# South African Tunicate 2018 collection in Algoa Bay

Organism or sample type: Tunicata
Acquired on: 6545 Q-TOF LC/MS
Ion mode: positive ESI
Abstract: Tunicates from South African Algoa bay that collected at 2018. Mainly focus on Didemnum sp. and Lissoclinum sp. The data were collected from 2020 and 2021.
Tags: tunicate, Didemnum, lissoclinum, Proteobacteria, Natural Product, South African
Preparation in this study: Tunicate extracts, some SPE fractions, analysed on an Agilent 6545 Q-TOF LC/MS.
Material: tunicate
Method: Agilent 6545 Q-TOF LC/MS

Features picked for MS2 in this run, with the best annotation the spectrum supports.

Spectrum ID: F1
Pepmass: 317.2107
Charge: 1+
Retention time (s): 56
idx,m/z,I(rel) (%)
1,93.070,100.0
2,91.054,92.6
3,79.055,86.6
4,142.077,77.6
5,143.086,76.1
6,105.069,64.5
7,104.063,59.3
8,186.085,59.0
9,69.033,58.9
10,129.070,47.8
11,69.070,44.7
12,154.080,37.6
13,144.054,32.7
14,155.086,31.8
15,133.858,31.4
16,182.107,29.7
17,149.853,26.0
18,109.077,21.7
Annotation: The ion is C20H29O3+. (p = 0.99).
Annotated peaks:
- 155.086 = C12H11+
- 143.086 = C11H11+
- 142.077 = C11H10+•
- 129.070 = C10H9+
- 105.069 = C8H9+
- 104.063 = C8H8+•
- 93.070 = C7H9+
- 91.054 = C7H7+
- 79.055 = C6H7+
- 69.070 = C5H9+
- 69.033 = C4H5O+

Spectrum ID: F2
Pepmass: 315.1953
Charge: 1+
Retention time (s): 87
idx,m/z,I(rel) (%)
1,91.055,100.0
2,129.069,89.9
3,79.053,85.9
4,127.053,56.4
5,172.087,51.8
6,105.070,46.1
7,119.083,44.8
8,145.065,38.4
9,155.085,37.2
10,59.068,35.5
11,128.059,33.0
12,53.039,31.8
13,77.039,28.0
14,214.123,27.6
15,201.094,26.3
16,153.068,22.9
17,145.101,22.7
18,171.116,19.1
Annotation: The ion is C20H27O3+. (p = 0.99).
Annotated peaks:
- 171.116 = C13H15+
- 155.085 = C12H11+
- 145.101 = C11H13+
- 145.065 = C10H9O+
- 129.069 = C10H9+
- 105.070 = C8H9+
- 91.055 = C7H7+
- 79.053 = C6H7+
- 77.039 = C6H5+
- 53.039 = C4H5+

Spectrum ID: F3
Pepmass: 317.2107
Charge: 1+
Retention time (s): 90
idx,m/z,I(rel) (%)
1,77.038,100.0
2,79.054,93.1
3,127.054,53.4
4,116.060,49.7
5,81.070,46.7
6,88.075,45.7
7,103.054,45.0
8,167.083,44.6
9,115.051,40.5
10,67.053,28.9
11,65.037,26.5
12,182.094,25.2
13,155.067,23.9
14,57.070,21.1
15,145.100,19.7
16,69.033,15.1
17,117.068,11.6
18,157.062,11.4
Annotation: The ion is C20H29O3+. (p = 0.95).
Annotated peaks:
- 182.094 = C10H14O3+•
- 145.100 = C11H13+
- 127.054 = C10H7+
- 103.054 = C8H7+
- 81.070 = C6H9+
- 79.054 = C6H7+
- 77.038 = C6H5+
- 69.033 = C4H5O+
- 57.070 = C4H9+

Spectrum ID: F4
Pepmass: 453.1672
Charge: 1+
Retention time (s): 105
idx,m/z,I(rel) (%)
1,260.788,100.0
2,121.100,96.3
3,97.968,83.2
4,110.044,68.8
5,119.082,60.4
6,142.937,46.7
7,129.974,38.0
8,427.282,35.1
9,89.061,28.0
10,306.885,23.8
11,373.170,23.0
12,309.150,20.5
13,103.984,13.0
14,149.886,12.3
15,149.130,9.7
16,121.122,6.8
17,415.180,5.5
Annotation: No annotation.

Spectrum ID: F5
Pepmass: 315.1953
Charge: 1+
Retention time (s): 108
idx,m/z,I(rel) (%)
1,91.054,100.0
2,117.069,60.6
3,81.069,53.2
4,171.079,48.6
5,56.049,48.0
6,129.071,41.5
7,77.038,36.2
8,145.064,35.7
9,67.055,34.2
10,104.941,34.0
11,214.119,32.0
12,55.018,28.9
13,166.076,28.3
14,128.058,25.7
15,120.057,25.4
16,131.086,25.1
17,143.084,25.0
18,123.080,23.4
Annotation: The ion is C20H27O3+. (p = 0.99).
Annotated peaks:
- 171.079 = C12H11O+
- 145.064 = C10H9O+
- 131.086 = C10H11+
- 129.071 = C10H9+
- 123.080 = C8H11O+
- 120.057 = C8H8O+•
- 117.069 = C9H9+
- 91.054 = C7H7+
- 81.069 = C6H9+
- 77.038 = C6H5+
- 67.055 = C5H7+
- 55.018 = C3H3O+

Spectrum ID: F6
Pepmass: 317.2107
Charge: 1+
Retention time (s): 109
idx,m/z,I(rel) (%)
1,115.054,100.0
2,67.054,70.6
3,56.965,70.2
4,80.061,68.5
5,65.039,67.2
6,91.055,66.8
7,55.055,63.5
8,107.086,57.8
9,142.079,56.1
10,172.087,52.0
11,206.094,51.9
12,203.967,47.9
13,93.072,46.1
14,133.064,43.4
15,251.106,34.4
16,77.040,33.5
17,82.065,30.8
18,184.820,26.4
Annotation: The ion is C20H29O3+. (p = 0.98).
Chance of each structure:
- 0.17 PGI2, CCCCCC(O)C=CC1C(O)CC2OC(=CCCCC(=O)O)CC21 as [M+H-2H2O]+
- 0.05 Prostaglandin H2, CCCCCC(O)C=CC1C2CC(OO2)C1CC=CCCCC(=O)O as [M+H-2H2O]+
- 0.05 15-deoxy-PGJ2, CCCCCC=CC=C1C(=O)C=CC1CC=CCCCC(=O)O as [M+H]+
- 0.73 something else
Annotated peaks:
- 206.094 = C12H14O3+•
- 142.079 = C11H10+•
- 133.064 = C9H9O+
- 115.054 = C9H7+
- 107.086 = C8H11+
- 91.055 = C7H7+
- 67.054 = C5H7+
- 65.039 = C5H5+
- 55.055 = C4H7+

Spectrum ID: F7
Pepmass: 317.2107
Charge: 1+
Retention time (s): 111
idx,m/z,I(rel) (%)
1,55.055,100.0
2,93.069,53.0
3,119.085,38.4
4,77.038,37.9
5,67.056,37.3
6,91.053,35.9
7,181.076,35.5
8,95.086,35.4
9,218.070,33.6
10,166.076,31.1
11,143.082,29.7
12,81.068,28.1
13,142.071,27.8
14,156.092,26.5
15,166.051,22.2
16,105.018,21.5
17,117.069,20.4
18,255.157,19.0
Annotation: The ion is C20H29O3+. (p = 0.99).
Annotated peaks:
- 156.092 = C12H12+•
- 119.085 = C9H11+
- 117.069 = C9H9+
- 95.086 = C7H11+
- 93.069 = C7H9+
- 91.053 = C7H7+
- 77.038 = C6H5+
- 55.055 = C4H7+

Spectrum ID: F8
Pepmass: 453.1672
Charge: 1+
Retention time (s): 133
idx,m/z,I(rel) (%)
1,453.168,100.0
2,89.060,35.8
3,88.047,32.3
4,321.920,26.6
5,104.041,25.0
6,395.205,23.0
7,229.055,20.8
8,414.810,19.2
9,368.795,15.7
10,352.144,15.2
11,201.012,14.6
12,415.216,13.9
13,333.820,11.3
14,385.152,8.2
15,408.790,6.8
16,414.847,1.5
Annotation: No confident match or formula.

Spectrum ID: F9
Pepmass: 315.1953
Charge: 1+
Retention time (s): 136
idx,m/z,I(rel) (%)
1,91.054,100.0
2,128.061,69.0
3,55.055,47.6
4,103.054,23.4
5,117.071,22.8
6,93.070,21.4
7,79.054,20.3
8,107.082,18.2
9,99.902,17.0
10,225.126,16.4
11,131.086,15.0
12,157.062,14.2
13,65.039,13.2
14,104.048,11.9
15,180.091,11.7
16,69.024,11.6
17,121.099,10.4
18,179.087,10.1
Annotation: The ion is C20H27O3+. (p = 1.00).
Annotated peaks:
- 131.086 = C10H11+
- 128.061 = C10H8+•
- 103.054 = C8H7+
- 93.070 = C7H9+
- 91.054 = C7H7+
- 79.054 = C6H7+
- 65.039 = C5H5+
- 55.055 = C4H7+

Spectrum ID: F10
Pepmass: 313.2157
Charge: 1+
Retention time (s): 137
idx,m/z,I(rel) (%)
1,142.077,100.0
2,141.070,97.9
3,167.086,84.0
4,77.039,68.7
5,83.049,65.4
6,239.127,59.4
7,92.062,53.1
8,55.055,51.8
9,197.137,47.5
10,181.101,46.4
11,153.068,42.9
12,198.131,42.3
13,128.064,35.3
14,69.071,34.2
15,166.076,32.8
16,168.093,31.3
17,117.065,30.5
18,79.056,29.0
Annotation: The ion is C21H29O2+. (p = 0.97).
Annotated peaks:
- 181.101 = C14H13+
- 168.093 = C13H12+•
- 167.086 = C13H11+
- 142.077 = C11H10+•
- 141.070 = C11H9+
- 92.062 = C7H8+•
- 83.049 = C5H7O+
- 77.039 = C6H5+
- 69.071 = C5H9+
- 55.055 = C4H7+

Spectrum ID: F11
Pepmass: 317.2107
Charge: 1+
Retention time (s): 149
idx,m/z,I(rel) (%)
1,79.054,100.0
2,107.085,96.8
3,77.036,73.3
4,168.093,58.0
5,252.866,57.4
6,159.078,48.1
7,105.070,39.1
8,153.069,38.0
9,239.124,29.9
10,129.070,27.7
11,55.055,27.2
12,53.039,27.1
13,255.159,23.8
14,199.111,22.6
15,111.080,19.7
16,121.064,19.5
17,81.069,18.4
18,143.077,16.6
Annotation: The ion is C20H29O3+. (p = 0.94).
Chance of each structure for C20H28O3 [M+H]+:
- 0.17 CCOC1CC2C3COCC3(C)CCC2C2(C)C=CC(=O)C=C12
- 0.07 Cinerin i, CC=CCC1=C(C)C(OC(=O)C2C(C=C(C)C)C2(C)C)CC1=O
- 0.05 methandienone m, CC12C=CC(=O)C=C1C(O)CC1C2CCC2(C)C1CCC2(C)O
- 0.03 CC1(O)CCC2C3CCC4=CC(=O)C=CC4(CO)C3CCC21C (in silico)
- 0.68 something else
Annotated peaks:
- 199.111 = C14H15O+
- 168.093 = C13H12+•
- 153.069 = C12H9+
- 129.070 = C10H9+
- 121.064 = C8H9O+
- 111.080 = C7H11O+
- 107.085 = C8H11+
- 105.070 = C8H9+
- 81.069 = C6H9+
- 79.054 = C6H7+
- 55.055 = C4H7+
- 53.039 = C4H5+

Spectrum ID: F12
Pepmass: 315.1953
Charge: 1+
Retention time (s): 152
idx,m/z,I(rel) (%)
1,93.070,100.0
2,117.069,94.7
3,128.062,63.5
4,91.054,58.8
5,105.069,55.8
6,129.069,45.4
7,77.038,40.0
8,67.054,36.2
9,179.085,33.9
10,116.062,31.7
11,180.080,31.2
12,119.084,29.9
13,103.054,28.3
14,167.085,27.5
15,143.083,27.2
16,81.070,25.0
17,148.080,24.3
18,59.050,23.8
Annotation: The ion is C20H27O3+. (p = 1.00).
Annotated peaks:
- 167.085 = C13H11+
- 129.069 = C10H9+
- 128.062 = C10H8+•
- 119.084 = C9H11+
- 117.069 = C9H9+
- 116.062 = C9H8+•
- 105.069 = C8H9+
- 103.054 = C8H7+
- 93.070 = C7H9+
- 91.054 = C7H7+
- 81.070 = C6H9+
- 77.038 = C6H5+
- 67.054 = C5H7+
- 59.050 = C3H7O+

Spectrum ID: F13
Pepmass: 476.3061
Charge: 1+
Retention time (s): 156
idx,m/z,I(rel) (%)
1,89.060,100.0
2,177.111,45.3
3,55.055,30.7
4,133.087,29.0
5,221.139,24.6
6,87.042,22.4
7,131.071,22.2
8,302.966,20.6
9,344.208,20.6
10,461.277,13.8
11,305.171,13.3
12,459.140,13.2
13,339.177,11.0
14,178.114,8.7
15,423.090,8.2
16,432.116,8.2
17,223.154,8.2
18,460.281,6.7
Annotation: The ion is C20H46NO11+. Likely class: Organooxygen compounds. (p = 0.92).
Annotated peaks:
- 344.208 = C17H30NO6+
- 223.154 = C10H23O5+
- 221.139 = C10H21O5+
- 177.111 = C8H17O4+
- 133.087 = C6H13O3+
- 131.071 = C6H11O3+
- 89.060 = C4H9O2+
- 55.055 = C4H7+

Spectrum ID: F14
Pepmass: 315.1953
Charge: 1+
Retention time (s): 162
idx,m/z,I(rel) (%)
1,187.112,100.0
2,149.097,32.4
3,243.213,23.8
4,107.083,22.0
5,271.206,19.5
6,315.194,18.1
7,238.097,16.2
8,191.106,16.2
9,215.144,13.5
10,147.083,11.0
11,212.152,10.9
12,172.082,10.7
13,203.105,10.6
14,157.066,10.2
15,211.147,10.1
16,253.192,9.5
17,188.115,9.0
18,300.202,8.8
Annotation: The ion is C20H27O3+. (p = 1.00).
Annotated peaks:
- 315.194 = precursor
- 271.206 = C19H27O+ loss of CO2
- 215.144 = C15H19O+
- 211.147 = C16H19+
- 191.106 = C12H15O2+
- 187.112 = C13H15O+
- 149.097 = C10H13O+

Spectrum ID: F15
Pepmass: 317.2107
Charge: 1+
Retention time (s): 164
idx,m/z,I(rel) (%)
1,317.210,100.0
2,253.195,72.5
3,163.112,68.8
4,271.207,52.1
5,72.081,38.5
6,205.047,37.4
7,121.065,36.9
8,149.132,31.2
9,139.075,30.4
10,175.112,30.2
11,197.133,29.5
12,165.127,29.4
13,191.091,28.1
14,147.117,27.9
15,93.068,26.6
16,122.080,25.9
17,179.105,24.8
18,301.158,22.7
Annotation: The ion is C20H29O3+. (p = 0.99).
Annotated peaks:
- 317.210 = precursor
- 271.207 = C19H27O+ loss of CH2O2
- 253.195 = C19H25+ loss of CH2O2 + H2O
- 197.133 = C15H17+
- 175.112 = C12H15O+
- 165.127 = C11H17O+
- 163.112 = C11H15O+
- 149.132 = C11H17+
- 147.117 = C11H15+
- 139.075 = C8H11O2+
- 121.065 = C8H9O+

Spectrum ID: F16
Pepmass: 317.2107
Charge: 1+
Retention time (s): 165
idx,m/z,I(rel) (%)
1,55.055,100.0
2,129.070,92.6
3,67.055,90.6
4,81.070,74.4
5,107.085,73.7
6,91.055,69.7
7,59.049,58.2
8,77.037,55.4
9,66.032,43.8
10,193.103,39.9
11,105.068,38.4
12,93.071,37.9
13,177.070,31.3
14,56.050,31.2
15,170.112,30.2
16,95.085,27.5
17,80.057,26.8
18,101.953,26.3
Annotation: The ion is C20H29O3+. (p = 0.98).
Chance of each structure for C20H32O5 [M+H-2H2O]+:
- 0.06 PGI2, CCCCCC(O)C=CC1C(O)CC2OC(=CCCCC(=O)O)CC21
- 0.05 Prostaglandin H2, CCCCCC(O)C=CC1C2CC(OO2)C1CC=CCCCC(=O)O
- 0.03 PGD2 (LMFA03010004), CCCCCC(O)C=CC1C(=O)CC(O)C1CC=CCCCC(=O)O
- 0.86 something else
Annotated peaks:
- 129.070 = C10H9+
- 107.085 = C8H11+
- 95.085 = C7H11+
- 91.055 = C7H7+
- 81.070 = C6H9+
- 67.055 = C5H7+
- 59.049 = C3H7O+
- 55.055 = C4H7+

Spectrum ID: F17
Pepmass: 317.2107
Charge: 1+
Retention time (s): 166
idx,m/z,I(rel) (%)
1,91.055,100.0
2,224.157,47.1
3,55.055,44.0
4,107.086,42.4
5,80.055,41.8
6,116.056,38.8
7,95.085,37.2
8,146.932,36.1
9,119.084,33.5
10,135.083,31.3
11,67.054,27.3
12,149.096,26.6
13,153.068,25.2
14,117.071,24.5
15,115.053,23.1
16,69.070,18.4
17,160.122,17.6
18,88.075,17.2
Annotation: The ion is C20H29O3+. (p = 0.99).
Chance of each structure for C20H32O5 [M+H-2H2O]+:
- 0.13 PGI2, CCCCCC(O)C=CC1C(O)CC2OC(=CCCCC(=O)O)CC21
- 0.04 PGD2 (LMFA03010004), CCCCCC(O)C=CC1C(=O)CC(O)C1CC=CCCCC(=O)O
- 0.04 Prostaglandin H2, CCCCCC(O)C=CC1C2CC(OO2)C1CC=CCCCC(=O)O
- 0.79 something else
Annotated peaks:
- 224.157 = C17H20+•
- 149.096 = C10H13O+
- 115.053 = C9H7+
- 107.086 = C8H11+
- 95.085 = C7H11+
- 91.055 = C7H7+
- 69.070 = C5H9+
- 67.054 = C5H7+
- 55.055 = C4H7+

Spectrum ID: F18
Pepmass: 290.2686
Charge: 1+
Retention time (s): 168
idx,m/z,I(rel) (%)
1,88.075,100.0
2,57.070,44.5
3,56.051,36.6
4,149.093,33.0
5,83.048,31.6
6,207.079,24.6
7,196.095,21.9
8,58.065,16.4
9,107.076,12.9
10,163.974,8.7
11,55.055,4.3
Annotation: The ion is C16H36NO3+. (p = 1.00).
Annotated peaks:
- 88.075 = C4H10NO+
- 83.048 = C5H7O+
- 58.065 = C3H8N+
- 57.070 = C4H9+
- 55.055 = C4H7+

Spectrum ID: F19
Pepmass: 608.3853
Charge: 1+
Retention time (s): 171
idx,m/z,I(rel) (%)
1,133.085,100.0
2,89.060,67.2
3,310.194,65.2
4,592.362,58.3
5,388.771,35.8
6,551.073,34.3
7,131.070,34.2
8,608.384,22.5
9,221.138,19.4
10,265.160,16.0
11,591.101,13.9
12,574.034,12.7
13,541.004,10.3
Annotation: [M+NH4]+ of C26H54O14: HO-PEG13-OH, OCCOCCOCCOCCOCCOCCOCCOCCOCCOCCOCCOCCOCCO. Likely class: Organooxygen compounds. (p = 0.95).
Chance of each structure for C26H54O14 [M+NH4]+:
- 0.95 HO-PEG13-OH, OCCOCCOCCOCCOCCOCCOCCOCCOCCOCCOCCOCCOCCO
- 0.05 something else
Annotated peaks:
- 608.384 = precursor
- 310.194 = C21H26O2+•
- 265.160 = C19H21O+
- 221.138 = C10H21O5+ from *CCOCCOCCOCCOCCO
- 133.085 = C6H13O3+ from *CCOCCOCCO
- 131.070 = C6H11O3+
- 89.060 = C4H9O2+ from *CCOCCO

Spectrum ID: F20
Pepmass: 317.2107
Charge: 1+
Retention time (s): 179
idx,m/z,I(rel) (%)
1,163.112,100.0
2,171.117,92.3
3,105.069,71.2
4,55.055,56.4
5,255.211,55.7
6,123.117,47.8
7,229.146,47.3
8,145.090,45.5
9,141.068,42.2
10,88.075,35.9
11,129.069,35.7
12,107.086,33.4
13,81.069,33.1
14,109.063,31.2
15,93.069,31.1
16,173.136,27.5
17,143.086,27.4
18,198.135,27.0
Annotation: The ion is C20H29O3+. (p = 0.99).
Annotated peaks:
- 255.211 = C19H27+ loss of CH2O3
- 171.117 = C13H15+
- 163.112 = C11H15O+
- 143.086 = C11H11+
- 129.069 = C10H9+
- 123.117 = C9H15+
- 107.086 = C8H11+
- 105.069 = C8H9+
- 93.069 = C7H9+
- 81.069 = C6H9+
- 55.055 = C4H7+

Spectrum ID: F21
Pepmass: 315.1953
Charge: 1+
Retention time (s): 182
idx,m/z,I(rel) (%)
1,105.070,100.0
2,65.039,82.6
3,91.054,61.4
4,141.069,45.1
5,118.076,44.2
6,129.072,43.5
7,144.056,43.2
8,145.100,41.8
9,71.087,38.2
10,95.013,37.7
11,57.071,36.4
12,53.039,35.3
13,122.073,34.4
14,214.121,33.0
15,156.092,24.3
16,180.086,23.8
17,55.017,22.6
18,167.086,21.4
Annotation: The ion is C20H27O3+. (p = 1.00).
Annotated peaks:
- 167.086 = C13H11+
- 156.092 = C12H12+•
- 144.056 = C10H8O+•
- 141.069 = C11H9+
- 122.073 = C8H10O+•
- 105.070 = C8H9+
- 95.013 = C5H3O2+
- 91.054 = C7H7+
- 65.039 = C5H5+
- 57.071 = C4H9+
- 53.039 = C4H5+

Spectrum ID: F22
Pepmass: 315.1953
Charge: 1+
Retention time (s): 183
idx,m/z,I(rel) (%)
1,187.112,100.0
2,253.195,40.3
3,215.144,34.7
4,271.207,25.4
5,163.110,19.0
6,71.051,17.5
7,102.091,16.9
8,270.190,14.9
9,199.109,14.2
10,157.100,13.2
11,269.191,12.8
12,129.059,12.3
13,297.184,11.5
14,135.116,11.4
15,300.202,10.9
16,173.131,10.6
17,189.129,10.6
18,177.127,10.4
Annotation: The ion is C20H27O3+. (p = 1.00).
Annotated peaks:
- 297.184 = C20H25O2+ loss of H2O
- 271.207 = C19H27O+ loss of CO2
- 269.191 = C19H25O+ loss of CH2O2
- 253.195 = C19H25+ loss of CH2O3
- 187.112 = C13H15O+
- 177.127 = C12H17O+
- 157.100 = C12H13+
- 135.116 = C10H15+

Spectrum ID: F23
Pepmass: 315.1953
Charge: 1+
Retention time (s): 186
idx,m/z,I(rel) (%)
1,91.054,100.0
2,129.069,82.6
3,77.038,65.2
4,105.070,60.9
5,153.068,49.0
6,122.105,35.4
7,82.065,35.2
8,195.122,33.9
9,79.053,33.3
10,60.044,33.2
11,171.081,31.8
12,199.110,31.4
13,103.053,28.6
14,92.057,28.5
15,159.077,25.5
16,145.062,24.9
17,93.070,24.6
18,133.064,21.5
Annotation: The ion is C20H27O3+. (p = 1.00).
Annotated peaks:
- 171.081 = C12H11O+
- 133.064 = C9H9O+
- 129.069 = C10H9+
- 105.070 = C8H9+
- 103.053 = C8H7+
- 93.070 = C7H9+
- 91.054 = C7H7+
- 79.053 = C6H7+
- 77.038 = C6H5+

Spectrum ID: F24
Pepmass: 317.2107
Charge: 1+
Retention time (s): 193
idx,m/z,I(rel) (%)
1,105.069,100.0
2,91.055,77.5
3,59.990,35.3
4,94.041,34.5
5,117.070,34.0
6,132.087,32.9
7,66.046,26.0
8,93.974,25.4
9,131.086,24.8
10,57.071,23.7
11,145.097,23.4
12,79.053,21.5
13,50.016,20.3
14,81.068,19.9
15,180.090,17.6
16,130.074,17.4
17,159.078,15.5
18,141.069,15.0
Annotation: The ion is C20H29O3+. (p = 1.00).
Annotated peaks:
- 141.069 = C11H9+
- 131.086 = C10H11+
- 117.070 = C9H9+
- 105.069 = C8H9+
- 94.041 = C6H6O+•
- 91.055 = C7H7+
- 57.071 = C4H9+
- 50.016 = C4H2+•

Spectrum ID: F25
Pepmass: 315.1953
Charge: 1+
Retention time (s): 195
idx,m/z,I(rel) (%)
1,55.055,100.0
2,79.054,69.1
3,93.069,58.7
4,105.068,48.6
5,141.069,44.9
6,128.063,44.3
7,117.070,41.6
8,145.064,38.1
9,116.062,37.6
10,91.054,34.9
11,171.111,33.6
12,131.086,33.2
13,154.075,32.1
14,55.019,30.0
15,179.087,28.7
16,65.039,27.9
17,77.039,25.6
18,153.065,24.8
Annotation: The ion is C20H27O3+. (p = 0.98).
Annotated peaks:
- 145.064 = C10H9O+
- 131.086 = C10H11+
- 128.063 = C10H8+•
- 117.070 = C9H9+
- 116.062 = C9H8+•
- 93.069 = C7H9+
- 91.054 = C7H7+
- 79.054 = C6H7+
- 77.039 = C6H5+
- 65.039 = C5H5+
- 55.055 = C4H7+

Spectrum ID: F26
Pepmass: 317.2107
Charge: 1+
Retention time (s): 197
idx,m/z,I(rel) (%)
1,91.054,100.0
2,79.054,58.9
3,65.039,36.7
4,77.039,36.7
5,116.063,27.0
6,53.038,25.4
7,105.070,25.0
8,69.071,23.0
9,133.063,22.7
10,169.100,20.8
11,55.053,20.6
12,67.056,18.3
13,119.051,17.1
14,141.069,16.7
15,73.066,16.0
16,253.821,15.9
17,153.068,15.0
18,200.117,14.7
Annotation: The ion is C20H29O3+. (p = 0.99).
Annotated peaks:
- 116.063 = C9H8+•
- 105.070 = C8H9+
- 91.054 = C7H7+
- 79.054 = C6H7+
- 77.039 = C6H5+
- 65.039 = C5H5+
- 53.038 = C4H5+

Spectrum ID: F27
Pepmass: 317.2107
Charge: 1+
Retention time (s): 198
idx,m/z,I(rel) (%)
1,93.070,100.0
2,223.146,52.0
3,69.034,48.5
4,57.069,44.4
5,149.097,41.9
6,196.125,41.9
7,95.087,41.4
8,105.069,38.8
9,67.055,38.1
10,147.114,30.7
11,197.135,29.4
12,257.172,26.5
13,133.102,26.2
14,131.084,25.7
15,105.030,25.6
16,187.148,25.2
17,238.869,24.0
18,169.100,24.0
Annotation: The ion is C20H29O3+. (p = 0.98).
Annotated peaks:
- 196.125 = C15H16+•
- 187.148 = C14H19+
- 149.097 = C10H13O+
- 105.069 = C8H9+
- 93.070 = C7H9+
- 69.034 = C4H5O+
- 67.055 = C5H7+
- 57.069 = C4H9+

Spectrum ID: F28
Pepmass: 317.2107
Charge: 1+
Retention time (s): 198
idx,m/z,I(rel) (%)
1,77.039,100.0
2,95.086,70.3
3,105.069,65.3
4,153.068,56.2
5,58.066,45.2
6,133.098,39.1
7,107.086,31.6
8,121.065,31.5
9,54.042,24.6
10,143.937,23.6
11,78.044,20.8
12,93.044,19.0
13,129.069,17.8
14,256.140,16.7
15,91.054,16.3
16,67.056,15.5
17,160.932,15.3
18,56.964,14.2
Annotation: The ion is C20H29O3+. (p = 0.99).
Annotated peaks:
- 129.069 = C10H9+
- 121.065 = C8H9O+
- 107.086 = C8H11+
- 105.069 = C8H9+
- 95.086 = C7H11+
- 91.054 = C7H7+
- 77.039 = C6H5+

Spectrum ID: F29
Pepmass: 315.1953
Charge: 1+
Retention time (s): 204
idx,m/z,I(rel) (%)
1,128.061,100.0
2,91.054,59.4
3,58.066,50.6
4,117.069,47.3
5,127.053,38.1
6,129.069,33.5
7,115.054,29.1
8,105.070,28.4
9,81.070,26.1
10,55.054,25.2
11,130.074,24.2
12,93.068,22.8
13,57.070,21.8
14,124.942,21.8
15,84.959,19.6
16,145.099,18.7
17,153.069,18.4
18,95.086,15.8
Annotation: The ion is C20H27O3+. (p = 0.98).
Annotated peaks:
- 153.069 = C12H9+
- 129.069 = C10H9+
- 128.061 = C10H8+•
- 117.069 = C9H9+
- 115.054 = C9H7+
- 105.070 = C8H9+
- 95.086 = C7H11+
- 91.054 = C7H7+
- 81.070 = C6H9+
- 57.070 = C4H9+
- 55.054 = C4H7+
